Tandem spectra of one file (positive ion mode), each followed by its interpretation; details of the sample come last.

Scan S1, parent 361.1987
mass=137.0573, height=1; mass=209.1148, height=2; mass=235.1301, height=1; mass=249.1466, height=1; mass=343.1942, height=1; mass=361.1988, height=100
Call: Composition C19H30NaO5+; not identified further. tR 4.8 min.
Peak formulas, by exact mass: m/z 361.1988 C19H30NaO5+ (precursor); m/z 249.1466 C13H22NaO3+; m/z 235.1301 C12H20NaO3+; m/z 209.1148 C10H18NaO3+; m/z 137.0573 C6H10NaO2+

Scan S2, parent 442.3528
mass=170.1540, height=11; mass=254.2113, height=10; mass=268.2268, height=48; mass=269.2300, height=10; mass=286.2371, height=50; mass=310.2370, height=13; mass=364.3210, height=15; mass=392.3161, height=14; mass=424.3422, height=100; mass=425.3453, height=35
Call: Ion C25H48NO5+, likely [M+H]+ of C25H47NO5; structure open. tR 4.8 min.
Peak formulas, by exact mass: m/z 424.3422 C25H46NO4+ loss of H2O; m/z 392.3161 C24H42NO3+ loss of CH6O2; m/z 364.3210 C23H42NO2+ loss of C2H6O3; m/z 310.2370 C18H32NO3+; m/z 286.2371 C16H32NO3+; m/z 268.2268 C16H30NO2+; m/z 254.2113 C15H28NO2+; m/z 170.1540 C10H20NO+

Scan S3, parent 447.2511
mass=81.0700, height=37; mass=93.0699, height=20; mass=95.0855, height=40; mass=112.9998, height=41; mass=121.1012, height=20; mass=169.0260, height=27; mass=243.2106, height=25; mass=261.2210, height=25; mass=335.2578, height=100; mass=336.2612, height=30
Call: Ion C22H40O7P+, likely [M+H]+ of C22H39O7P; structure open. Class: Glycerophospholipids. tR 4.5 min.
Chance of each structure for C22H39O7P [M+H]+: CCC=CCC=CCC=CCCCCCCCC(=O)OCC(O)COP(=O)(O)OC (in silico) 0.11; CCC=CCC=CCC=CCCCCCCCC(=O)OC(CO)COP(=O)(O)OC (in silico) 0.04; not listed 0.85
Peak formulas, by exact mass: m/z 335.2578 C21H35O3+; m/z 261.2210 C18H29O+; m/z 243.2106 C18H27+; m/z 169.0260 C4H10O5P+; m/z 112.9998 CH6O4P+; m/z 95.0855 C7H11+; m/z 93.0699 C7H9+; m/z 81.0700 C6H9+

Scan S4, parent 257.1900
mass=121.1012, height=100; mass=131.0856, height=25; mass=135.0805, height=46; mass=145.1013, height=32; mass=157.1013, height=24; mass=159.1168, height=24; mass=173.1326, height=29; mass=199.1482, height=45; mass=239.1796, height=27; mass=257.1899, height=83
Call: Composition C18H25O+; not identified further. Class: Prenol lipids. tR 4.7 min.
Peak formulas, by exact mass: m/z 257.1899 C18H25O+ (precursor); m/z 239.1796 C18H23+ loss of H2O; m/z 199.1482 C15H19+ loss of C3H6O; m/z 173.1326 C13H17+ loss of C5H8O; m/z 159.1168 C12H15+ loss of C6H10O; m/z 157.1013 C12H13+; m/z 145.1013 C11H13+; m/z 135.0805 C9H11O+; m/z 131.0856 C10H11+

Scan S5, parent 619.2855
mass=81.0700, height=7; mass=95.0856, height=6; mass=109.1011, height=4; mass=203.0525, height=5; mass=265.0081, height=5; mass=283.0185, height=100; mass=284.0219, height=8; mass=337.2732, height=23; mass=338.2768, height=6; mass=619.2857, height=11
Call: Lipid LPI 18:2 (C27H49O12P, [M+Na]+); chains and positions are not fixed. tR 4.9 min.
Peak formulas, by exact mass: m/z 619.2857 C27H49NaO12P+ (precursor); m/z 283.0185 C6H13NaO9P+; m/z 265.0081 C6H11NaO8P+; m/z 203.0525 C6H12NaO6+; m/z 95.0856 C7H11+; m/z 81.0700 C6H9+

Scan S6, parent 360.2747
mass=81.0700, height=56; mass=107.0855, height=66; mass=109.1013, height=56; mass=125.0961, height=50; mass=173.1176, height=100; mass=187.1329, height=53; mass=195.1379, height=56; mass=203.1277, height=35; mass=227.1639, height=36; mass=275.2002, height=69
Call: Ion C19H38NO5+, likely [M+NH4]+ of C19H34O5; structure open. Class: Fatty Acyls. tR 4.3 min.
Peak formulas, by exact mass: m/z 275.2002 C18H27O2+ loss of CH11NO3; m/z 227.1639 C13H23O3+; m/z 203.1277 C10H19O4+; m/z 195.1379 C12H19O2+; m/z 187.1329 C10H19O3+; m/z 173.1176 C9H17O3+; m/z 125.0961 C8H13O+; m/z 109.1013 C8H13+; m/z 107.0855 C8H11+; m/z 81.0700 C6H9+

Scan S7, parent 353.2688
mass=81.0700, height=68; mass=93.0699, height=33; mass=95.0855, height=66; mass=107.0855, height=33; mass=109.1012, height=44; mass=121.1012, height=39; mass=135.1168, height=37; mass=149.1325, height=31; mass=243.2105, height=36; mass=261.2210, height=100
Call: Composition C21H37O4+; not identified further. Class: Fatty Acyls. tR 4.8 min.
Peak formulas, by exact mass: m/z 261.2210 C18H29O+ loss of C3H8O3; m/z 243.2105 C18H27+; m/z 149.1325 C11H17+; m/z 135.1168 C10H15+; m/z 109.1012 C8H13+; m/z 107.0855 C8H11+; m/z 95.0855 C7H11+; m/z 93.0699 C7H9+; m/z 81.0700 C6H9+

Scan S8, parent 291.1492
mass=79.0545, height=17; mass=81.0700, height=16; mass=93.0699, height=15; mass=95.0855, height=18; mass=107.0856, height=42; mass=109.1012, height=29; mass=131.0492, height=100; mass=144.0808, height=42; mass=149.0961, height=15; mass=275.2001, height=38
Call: Ion C19H19N2O+; neutral C19H18N2O, RDBE 12; structure open. tR 4.5 min.
Peak formulas, by exact mass: m/z 149.0961 C10H13O+; m/z 144.0808 C10H10N+; m/z 131.0492 C9H7O+; m/z 109.1012 C8H13+; m/z 107.0856 C8H11+; m/z 95.0855 C7H11+; m/z 93.0699 C7H9+; m/z 81.0700 C6H9+; m/z 79.0545 C6H7+

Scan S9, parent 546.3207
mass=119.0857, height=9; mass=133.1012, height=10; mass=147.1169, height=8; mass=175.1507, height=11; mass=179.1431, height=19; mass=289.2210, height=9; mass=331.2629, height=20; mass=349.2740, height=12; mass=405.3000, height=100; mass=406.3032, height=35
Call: Composition C27H49NO8P+; not identified further. Class: Glycerophospholipids. tR 4.6 min.
Peak formulas, by exact mass: m/z 405.3000 C25H41O4+; m/z 349.2740 C22H37O3+; m/z 331.2629 C22H35O2+; m/z 179.1431 C12H19O+; m/z 147.1169 C11H15+; m/z 133.1012 C10H13+; m/z 119.0857 C9H11+

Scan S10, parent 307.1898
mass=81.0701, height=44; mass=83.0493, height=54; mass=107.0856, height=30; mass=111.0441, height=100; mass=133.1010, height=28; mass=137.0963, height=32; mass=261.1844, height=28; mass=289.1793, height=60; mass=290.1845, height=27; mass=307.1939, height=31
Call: Level 3: related to the [M+H]+ ion of 8-[3-oxo-2-[(E)-pent-2-enyl]cyclopenten-1-yl]octanoic acid, CCC=CCC1=C(CCCCCCCC(=O)O)CCC1=O, with +O -H2 (+13.9793 Da). Likely C18H26O4, observed as [M+H]+. The link is tentative. tR 4.6 min.
Peak formulas, by exact mass: m/z 307.1939 C18H27O4+ (precursor); m/z 289.1793 C18H25O3+ loss of H2O; m/z 261.1844 C17H25O2+ loss of CH2O2; m/z 137.0963 C9H13O+; m/z 133.1010 C10H13+; m/z 111.0441 C6H7O2+; m/z 107.0856 C8H11+; m/z 81.0701 C6H9+

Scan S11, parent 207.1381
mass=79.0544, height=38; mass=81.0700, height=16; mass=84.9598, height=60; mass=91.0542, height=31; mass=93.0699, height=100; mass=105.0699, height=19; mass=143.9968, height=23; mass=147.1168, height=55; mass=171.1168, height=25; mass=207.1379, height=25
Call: Composition C13H19O2+; not identified further. tR 4.3 min.
Peak formulas, by exact mass: m/z 207.1379 C13H19O2+ (precursor); m/z 171.1168 C13H15+ loss of 2 H2O; m/z 147.1168 C11H15+ loss of C2H4O2; m/z 105.0699 C8H9+; m/z 93.0699 C7H9+; m/z 91.0542 C7H7+; m/z 81.0700 C6H9+; m/z 79.0544 C6H7+

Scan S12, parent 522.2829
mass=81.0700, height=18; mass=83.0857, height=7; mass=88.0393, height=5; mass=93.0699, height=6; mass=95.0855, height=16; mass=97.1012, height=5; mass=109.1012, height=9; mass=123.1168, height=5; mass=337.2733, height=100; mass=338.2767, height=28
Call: Composition C24H45NO9P+; not identified further. Class: Glycerophospholipids. tR 4.9 min.
Peak formulas, by exact mass: m/z 337.2733 C21H37O3+; m/z 123.1168 C9H15+; m/z 109.1012 C8H13+; m/z 97.1012 C7H13+; m/z 95.0855 C7H11+; m/z 93.0699 C7H9+; m/z 88.0393 C3H6NO2+; m/z 83.0857 C6H11+; m/z 81.0700 C6H9+

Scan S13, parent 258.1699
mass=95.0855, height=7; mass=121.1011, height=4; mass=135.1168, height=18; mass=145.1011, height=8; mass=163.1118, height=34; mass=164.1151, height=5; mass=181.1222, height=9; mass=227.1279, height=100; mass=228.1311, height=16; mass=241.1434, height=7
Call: Ion C13H24NO4+, likely [M+NH4]+ of C13H20O4; structure open. tR 4.2 min.
Peak formulas, by exact mass: m/z 241.1434 C13H21O4+ loss of NH3; m/z 227.1279 C12H19O4+ loss of CH5N; m/z 181.1222 C11H17O2+ loss of C2H7NO2; m/z 163.1118 C11H15O+ loss of C2H9NO3; m/z 145.1011 C11H13+; m/z 135.1168 C10H15+; m/z 95.0855 C7H11+

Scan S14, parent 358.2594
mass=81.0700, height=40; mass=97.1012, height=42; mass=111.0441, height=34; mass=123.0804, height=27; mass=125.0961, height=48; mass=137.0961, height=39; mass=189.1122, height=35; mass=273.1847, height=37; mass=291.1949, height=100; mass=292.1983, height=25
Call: Ion C19H36NO5+, likely [M+NH4]+ of C19H32O5; structure open. tR 4.4 min.
Peak formulas, by exact mass: m/z 291.1949 C18H27O3+ loss of CH9NO2; m/z 273.1847 C18H25O2+ loss of CH11NO3; m/z 189.1122 C9H17O4+; m/z 137.0961 C9H13O+; m/z 125.0961 C8H13O+; m/z 123.0804 C8H11O+; m/z 111.0441 C6H7O2+; m/z 97.1012 C7H13+; m/z 81.0700 C6H9+

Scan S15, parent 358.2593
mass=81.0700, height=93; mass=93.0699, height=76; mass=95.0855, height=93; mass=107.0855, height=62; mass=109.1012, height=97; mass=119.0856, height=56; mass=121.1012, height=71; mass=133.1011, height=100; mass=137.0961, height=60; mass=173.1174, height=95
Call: Ion C19H36NO5+, likely [M+NH4]+ of C19H32O5; structure open. tR 5.0 min.
Peak formulas, by exact mass: m/z 173.1174 C9H17O3+; m/z 137.0961 C9H13O+; m/z 133.1011 C10H13+; m/z 119.0856 C9H11+; m/z 109.1012 C8H13+; m/z 107.0855 C8H11+; m/z 95.0855 C7H11+; m/z 93.0699 C7H9+; m/z 81.0700 C6H9+

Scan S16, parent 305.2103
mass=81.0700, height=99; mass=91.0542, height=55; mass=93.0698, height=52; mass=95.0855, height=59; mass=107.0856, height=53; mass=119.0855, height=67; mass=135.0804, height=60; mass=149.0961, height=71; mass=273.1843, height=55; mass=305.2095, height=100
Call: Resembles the [M+H-H2O]+ spectrum of FA 18:3;O2 (m/z 293.2111); the precursor differs by +C. Ion formula C19H29O3+. The formula is firmer than the structure. tR 4.7 min.
Peak formulas, by exact mass: m/z 305.2095 C19H29O3+ (precursor); m/z 149.0961 C10H13O+; m/z 135.0804 C9H11O+; m/z 119.0855 C9H11+; m/z 107.0856 C8H11+; m/z 95.0855 C7H11+; m/z 93.0698 C7H9+; m/z 91.0542 C7H7+; m/z 81.0700 C6H9+

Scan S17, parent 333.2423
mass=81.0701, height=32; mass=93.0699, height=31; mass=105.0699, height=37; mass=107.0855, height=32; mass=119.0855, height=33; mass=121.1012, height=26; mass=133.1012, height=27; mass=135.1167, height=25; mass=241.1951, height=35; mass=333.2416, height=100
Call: Composition C21H33O3+; not identified further. tR 4.3 min.
Peak formulas, by exact mass: m/z 333.2416 C21H33O3+ (precursor); m/z 241.1951 C18H25+ loss of C3H8O3; m/z 135.1167 C10H15+; m/z 133.1012 C10H13+; m/z 119.0855 C9H11+; m/z 107.0855 C8H11+; m/z 105.0699 C8H9+; m/z 93.0699 C7H9+; m/z 81.0701 C6H9+

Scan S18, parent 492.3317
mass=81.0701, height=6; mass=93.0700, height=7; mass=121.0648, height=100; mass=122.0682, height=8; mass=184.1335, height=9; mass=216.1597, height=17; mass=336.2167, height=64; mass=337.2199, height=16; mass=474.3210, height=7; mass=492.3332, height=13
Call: Level 4: C28H46NO6+. tR 4.3 min.
Peak formulas, by exact mass: m/z 492.3332 C28H46NO6+ (precursor); m/z 474.3210 C28H44NO5+ loss of H2O; m/z 336.2167 C19H30NO4+; m/z 216.1597 C11H22NO3+; m/z 184.1335 C10H18NO2+; m/z 121.0648 C8H9O+; m/z 93.0700 C7H9+; m/z 81.0701 C6H9+

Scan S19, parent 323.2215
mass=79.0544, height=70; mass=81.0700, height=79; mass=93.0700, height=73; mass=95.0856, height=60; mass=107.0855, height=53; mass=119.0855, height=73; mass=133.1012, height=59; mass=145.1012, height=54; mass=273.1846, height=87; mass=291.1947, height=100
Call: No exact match. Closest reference: FA 18:3;O2 ([M+H-H2O]+ 293.2111), shifted by +30.0106 (+CH2O). Ion formula C19H31O4+. The scaffold is a hypothesis. tR 4.5 min.
Peak formulas, by exact mass: m/z 145.1012 C11H13+; m/z 133.1012 C10H13+; m/z 119.0855 C9H11+; m/z 107.0855 C8H11+; m/z 95.0856 C7H11+; m/z 93.0700 C7H9+; m/z 81.0700 C6H9+; m/z 79.0544 C6H7+

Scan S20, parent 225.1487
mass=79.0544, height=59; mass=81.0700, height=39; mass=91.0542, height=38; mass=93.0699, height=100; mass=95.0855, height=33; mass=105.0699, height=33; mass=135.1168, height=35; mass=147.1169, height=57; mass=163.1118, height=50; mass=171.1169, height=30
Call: Level 3: related to the [M+H-H2O]+ ion of Brassylic acid, O=C(O)CCCCCCCCCCCC(=O)O, with -H2 (-2.0157 Da). Ion formula C13H21O3+. The scaffold is a hypothesis. tR 4.3 min.
Peak formulas, by exact mass: m/z 171.1169 C13H15+ loss of 3 H2O; m/z 147.1169 C11H15+ loss of C2H6O3; m/z 135.1168 C10H15+ loss of C3H6O3; m/z 105.0699 C8H9+; m/z 95.0855 C7H11+; m/z 93.0699 C7H9+; m/z 91.0542 C7H7+; m/z 81.0700 C6H9+; m/z 79.0544 C6H7+

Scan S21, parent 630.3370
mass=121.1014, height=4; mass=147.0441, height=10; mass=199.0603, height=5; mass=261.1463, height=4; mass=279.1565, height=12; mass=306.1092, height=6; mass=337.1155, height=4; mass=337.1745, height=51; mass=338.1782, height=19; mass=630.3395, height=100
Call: Formula C32H42F3N7O3 ([M+H]+), rings plus double bonds: 14. No structure assigned. tR 5.0 min.
Peak formulas, by exact mass: m/z 630.3395 C32H43F3N7O3+ (precursor); m/z 147.0441 C9H7O2+

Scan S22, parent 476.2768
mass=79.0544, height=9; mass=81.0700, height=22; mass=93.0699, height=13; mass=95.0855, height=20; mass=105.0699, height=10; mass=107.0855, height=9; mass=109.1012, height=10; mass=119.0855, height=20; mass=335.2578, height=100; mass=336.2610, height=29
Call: Fragments are those of a lysophosphatidylethanolamine. Mass fits LPE 18:3, C23H42NO7P, as [M+H]+. tR 4.8 min.
Peak formulas, by exact mass: m/z 335.2578 C21H35O3+; m/z 119.0855 C9H11+; m/z 109.1012 C8H13+; m/z 107.0855 C8H11+; m/z 105.0699 C8H9+; m/z 95.0855 C7H11+; m/z 93.0699 C7H9+; m/z 81.0700 C6H9+; m/z 79.0544 C6H7+

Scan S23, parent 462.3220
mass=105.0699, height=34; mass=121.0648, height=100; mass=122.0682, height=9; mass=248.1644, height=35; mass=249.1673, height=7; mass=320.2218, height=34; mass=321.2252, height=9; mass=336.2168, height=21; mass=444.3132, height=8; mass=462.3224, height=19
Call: Tentative composition C27H44NO5+. tR 4.4 min.
Peak formulas, by exact mass: m/z 462.3224 C27H44NO5+ (precursor); m/z 444.3132 C27H42NO4+ loss of H2O; m/z 336.2168 C19H30NO4+; m/z 320.2218 C19H30NO3+; m/z 248.1644 C15H22NO2+; m/z 121.0648 C8H9O+; m/z 105.0699 C8H9+

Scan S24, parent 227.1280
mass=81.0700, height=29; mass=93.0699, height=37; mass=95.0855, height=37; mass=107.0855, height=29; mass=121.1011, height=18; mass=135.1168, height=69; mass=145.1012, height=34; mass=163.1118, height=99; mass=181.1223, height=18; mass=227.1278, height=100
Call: Composition C12H19O4+; not identified further. tR 4.3 min.
Peak formulas, by exact mass: m/z 227.1278 C12H19O4+ (precursor); m/z 181.1223 C11H17O2+ loss of CH2O2; m/z 163.1118 C11H15O+ loss of CH2O2 + H2O; m/z 145.1012 C11H13+ loss of CH6O4; m/z 135.1168 C10H15+ loss of C2H4O4; m/z 107.0855 C8H11+; m/z 95.0855 C7H11+; m/z 93.0699 C7H9+; m/z 81.0700 C6H9+

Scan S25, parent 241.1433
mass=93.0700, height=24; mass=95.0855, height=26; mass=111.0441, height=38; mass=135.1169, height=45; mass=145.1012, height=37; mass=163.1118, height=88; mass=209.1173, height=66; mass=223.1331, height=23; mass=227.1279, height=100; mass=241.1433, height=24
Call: Ion C13H21O4+, likely [M+H]+ of C13H20O4; structure open. tR 4.3 min.
Peak formulas, by exact mass: m/z 241.1433 C13H21O4+ (precursor); m/z 227.1279 C12H19O4+ loss of CH2; m/z 223.1331 C13H19O3+ loss of H2O; m/z 209.1173 C12H17O3+ loss of CH4O; m/z 163.1118 C11H15O+ loss of C2H6O3; m/z 145.1012 C11H13+ loss of C2H8O4; m/z 135.1169 C10H15+; m/z 111.0441 C6H7O2+; m/z 95.0855 C7H11+; m/z 93.0700 C7H9+

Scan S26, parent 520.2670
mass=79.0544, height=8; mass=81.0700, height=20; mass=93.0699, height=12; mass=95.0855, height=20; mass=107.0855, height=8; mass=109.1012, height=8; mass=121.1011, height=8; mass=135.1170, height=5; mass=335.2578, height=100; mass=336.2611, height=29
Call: Composition C24H43NO9P+; not identified further. Class: Glycerophospholipids. tR 4.8 min.
Peak formulas, by exact mass: m/z 335.2578 C21H35O3+; m/z 135.1170 C10H15+; m/z 109.1012 C8H13+; m/z 107.0855 C8H11+; m/z 95.0855 C7H11+; m/z 93.0699 C7H9+; m/z 81.0700 C6H9+; m/z 79.0544 C6H7+

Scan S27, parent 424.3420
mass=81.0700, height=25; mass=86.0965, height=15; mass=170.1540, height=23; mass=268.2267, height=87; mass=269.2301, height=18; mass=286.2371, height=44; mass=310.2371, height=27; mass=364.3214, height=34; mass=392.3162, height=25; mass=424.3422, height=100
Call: Composition C25H46NO4+; not identified further. tR 4.8 min.
Peak formulas, by exact mass: m/z 424.3422 C25H46NO4+ (precursor); m/z 392.3162 C24H42NO3+ loss of CH4O; m/z 364.3214 C23H42NO2+ loss of C2H4O2; m/z 310.2371 C18H32NO3+; m/z 286.2371 C16H32NO3+; m/z 268.2267 C16H30NO2+; m/z 170.1540 C10H20NO+; m/z 86.0965 C5H12N+; m/z 81.0700 C6H9+

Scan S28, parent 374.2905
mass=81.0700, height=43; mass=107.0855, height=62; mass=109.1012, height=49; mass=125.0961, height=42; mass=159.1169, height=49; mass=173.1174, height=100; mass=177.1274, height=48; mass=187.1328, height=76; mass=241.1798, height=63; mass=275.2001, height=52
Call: Ion C20H40NO5+, likely [M+NH4]+ of C20H36O5; structure open. tR 4.8 min.
Peak formulas, by exact mass: m/z 275.2001 C18H27O2+ loss of C2H13NO3; m/z 241.1798 C14H25O3+; m/z 187.1328 C10H19O3+; m/z 177.1274 C12H17O+; m/z 173.1174 C9H17O3+; m/z 159.1169 C12H15+; m/z 125.0961 C8H13O+; m/z 109.1012 C8H13+; m/z 107.0855 C8H11+; m/z 81.0700 C6H9+

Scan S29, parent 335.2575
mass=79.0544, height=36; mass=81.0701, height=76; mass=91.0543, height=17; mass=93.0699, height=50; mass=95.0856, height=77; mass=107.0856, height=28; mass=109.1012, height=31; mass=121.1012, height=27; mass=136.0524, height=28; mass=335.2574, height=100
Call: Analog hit: FA 20:3 | [M+H]+ | delta +27.9949 | +CO. That gives C21H34O3 ([M+H]+). The scaffold is a hypothesis. tR 4.7 min.
Peak formulas, by exact mass: m/z 335.2574 C21H35O3+ (precursor); m/z 109.1012 C8H13+; m/z 107.0856 C8H11+; m/z 95.0856 C7H11+; m/z 93.0699 C7H9+; m/z 91.0543 C7H7+; m/z 81.0701 C6H9+; m/z 79.0544 C6H7+

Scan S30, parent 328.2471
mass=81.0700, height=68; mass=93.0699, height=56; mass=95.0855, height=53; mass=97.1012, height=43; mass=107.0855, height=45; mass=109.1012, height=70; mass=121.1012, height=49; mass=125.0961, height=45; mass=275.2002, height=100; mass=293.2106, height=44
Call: Ion C18H34NO4+, likely [M+NH4]+ of C18H30O4; structure open. tR 4.9 min.
Peak formulas, by exact mass: m/z 293.2106 C18H29O3+ loss of H2O + NH3; m/z 275.2002 C18H27O2+ loss of 2 H2O + NH3; m/z 125.0961 C8H13O+; m/z 109.1012 C8H13+; m/z 107.0855 C8H11+; m/z 97.1012 C7H13+; m/z 95.0855 C7H11+; m/z 93.0699 C7H9+; m/z 81.0700 C6H9+

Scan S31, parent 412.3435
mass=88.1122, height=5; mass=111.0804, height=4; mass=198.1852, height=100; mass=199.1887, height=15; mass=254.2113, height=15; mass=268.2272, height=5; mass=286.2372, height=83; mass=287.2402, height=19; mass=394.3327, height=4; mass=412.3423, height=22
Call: Composition C24H46NO4+; not identified further. tR 4.7 min.
Peak formulas, by exact mass: m/z 412.3423 C24H46NO4+ (precursor); m/z 394.3327 C24H44NO3+ loss of H2O; m/z 286.2372 C16H32NO3+; m/z 268.2272 C16H30NO2+; m/z 254.2113 C15H28NO2+; m/z 198.1852 C12H24NO+; m/z 111.0804 C7H11O+; m/z 88.1122 C5H14N+

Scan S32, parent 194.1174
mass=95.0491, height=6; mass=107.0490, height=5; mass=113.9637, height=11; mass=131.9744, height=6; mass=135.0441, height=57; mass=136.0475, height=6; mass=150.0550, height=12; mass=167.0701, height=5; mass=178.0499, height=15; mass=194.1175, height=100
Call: Composition C11H16NO2+; not identified further. tR 4.8 min.
Peak formulas, by exact mass: m/z 194.1175 C11H16NO2+ (precursor); m/z 150.0550 C8H8NO2+ loss of C3H8; m/z 135.0441 C8H7O2+ loss of C3H9N; m/z 107.0490 C7H7O+ loss of C4H9NO; m/z 95.0491 C6H7O+ loss of C5H9NO

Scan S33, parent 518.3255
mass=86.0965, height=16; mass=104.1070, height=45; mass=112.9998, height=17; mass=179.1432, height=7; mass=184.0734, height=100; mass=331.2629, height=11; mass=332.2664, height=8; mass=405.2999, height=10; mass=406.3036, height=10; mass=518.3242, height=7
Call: Fragments are those of a lysophosphatidylcholine. Mass fits LPC 18:3, C26H48NO7P, as [M+H]+. tR 4.9 min.
Peak formulas, by exact mass: m/z 518.3242 C26H49NO7P+ (precursor); m/z 405.2999 C25H41O4+; m/z 331.2629 C22H35O2+; m/z 184.0734 C5H15NO4P+; m/z 179.1432 C12H19O+; m/z 112.9998 CH6O4P+; m/z 104.1070 C5H14NO+; m/z 86.0965 C5H12N+

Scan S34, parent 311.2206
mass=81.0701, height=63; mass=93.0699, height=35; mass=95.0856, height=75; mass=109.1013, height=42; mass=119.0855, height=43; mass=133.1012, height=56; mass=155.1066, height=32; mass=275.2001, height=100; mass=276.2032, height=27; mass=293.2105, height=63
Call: Composition C18H31O4+; not identified further. tR 4.7 min.
Peak formulas, by exact mass: m/z 293.2105 C18H29O3+ loss of H2O; m/z 275.2001 C18H27O2+ loss of 2 H2O; m/z 155.1066 C9H15O2+; m/z 133.1012 C10H13+; m/z 119.0855 C9H11+; m/z 109.1013 C8H13+; m/z 95.0856 C7H11+; m/z 93.0699 C7H9+; m/z 81.0701 C6H9+

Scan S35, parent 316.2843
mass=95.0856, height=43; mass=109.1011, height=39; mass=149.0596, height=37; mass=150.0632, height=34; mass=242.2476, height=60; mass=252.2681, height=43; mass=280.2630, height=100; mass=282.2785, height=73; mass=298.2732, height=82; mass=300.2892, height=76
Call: Ion C18H38NO3+, likely [M+H]+ of C18H37NO3; structure open. tR 5.0 min.
Peak formulas, by exact mass: m/z 298.2732 C18H36NO2+ loss of H2O; m/z 280.2630 C18H34NO+ loss of 2 H2O; m/z 252.2681 C17H34N+ loss of CH2O2 + H2O; m/z 242.2476 C15H32NO+ loss of C3H6O2; m/z 109.1011 C8H13+; m/z 95.0856 C7H11+

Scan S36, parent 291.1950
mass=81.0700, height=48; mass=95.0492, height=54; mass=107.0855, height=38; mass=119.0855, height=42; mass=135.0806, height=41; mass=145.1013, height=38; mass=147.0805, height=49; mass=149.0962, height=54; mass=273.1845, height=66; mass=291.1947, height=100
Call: Composition C18H27O3+; not identified further. tR 4.3 min.
Peak formulas, by exact mass: m/z 291.1947 C18H27O3+ (precursor); m/z 273.1845 C18H25O2+ loss of H2O; m/z 149.0962 C10H13O+; m/z 147.0805 C10H11O+; m/z 145.1013 C11H13+; m/z 135.0806 C9H11O+; m/z 119.0855 C9H11+; m/z 107.0855 C8H11+; m/z 95.0492 C6H7O+; m/z 81.0700 C6H9+

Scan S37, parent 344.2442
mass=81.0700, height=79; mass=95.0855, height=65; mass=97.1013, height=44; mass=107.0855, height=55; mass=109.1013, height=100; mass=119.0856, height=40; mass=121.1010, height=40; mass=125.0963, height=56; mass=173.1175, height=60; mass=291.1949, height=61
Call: Ion C18H34NO5+, likely [M+NH4]+ of C18H30O5; structure open. tR 4.5 min.
Peak formulas, by exact mass: m/z 291.1949 C18H27O3+ loss of 2 H2O + NH3; m/z 173.1175 C9H17O3+; m/z 125.0963 C8H13O+; m/z 119.0856 C9H11+; m/z 109.1013 C8H13+; m/z 107.0855 C8H11+; m/z 97.1013 C7H13+; m/z 95.0855 C7H11+; m/z 81.0700 C6H9+

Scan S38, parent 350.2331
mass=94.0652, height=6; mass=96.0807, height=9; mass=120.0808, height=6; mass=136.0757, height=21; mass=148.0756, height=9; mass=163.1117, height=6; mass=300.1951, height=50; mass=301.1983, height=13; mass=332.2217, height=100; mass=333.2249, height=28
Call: Composition C20H32NO4+; not identified further. tR 4.7 min.
Peak formulas, by exact mass: m/z 332.2217 C20H30NO3+ loss of H2O; m/z 300.1951 C19H26NO2+ loss of CH6O2; m/z 163.1117 C11H15O+; m/z 148.0756 C9H10NO+; m/z 136.0757 C8H10NO+; m/z 120.0808 C8H10N+; m/z 96.0807 C6H10N+; m/z 94.0652 C6H8N+

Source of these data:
Organism or sample type: Zea mays with Bacillus subtilis
Mass spectrometer: Q-Exactive
Preparation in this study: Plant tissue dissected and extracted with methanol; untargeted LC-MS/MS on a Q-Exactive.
Treatment: Bacillus subtilis inoculation
Material: corn plant tissue
Extract: methanol
Project: Corn-Bacillus Interaction V
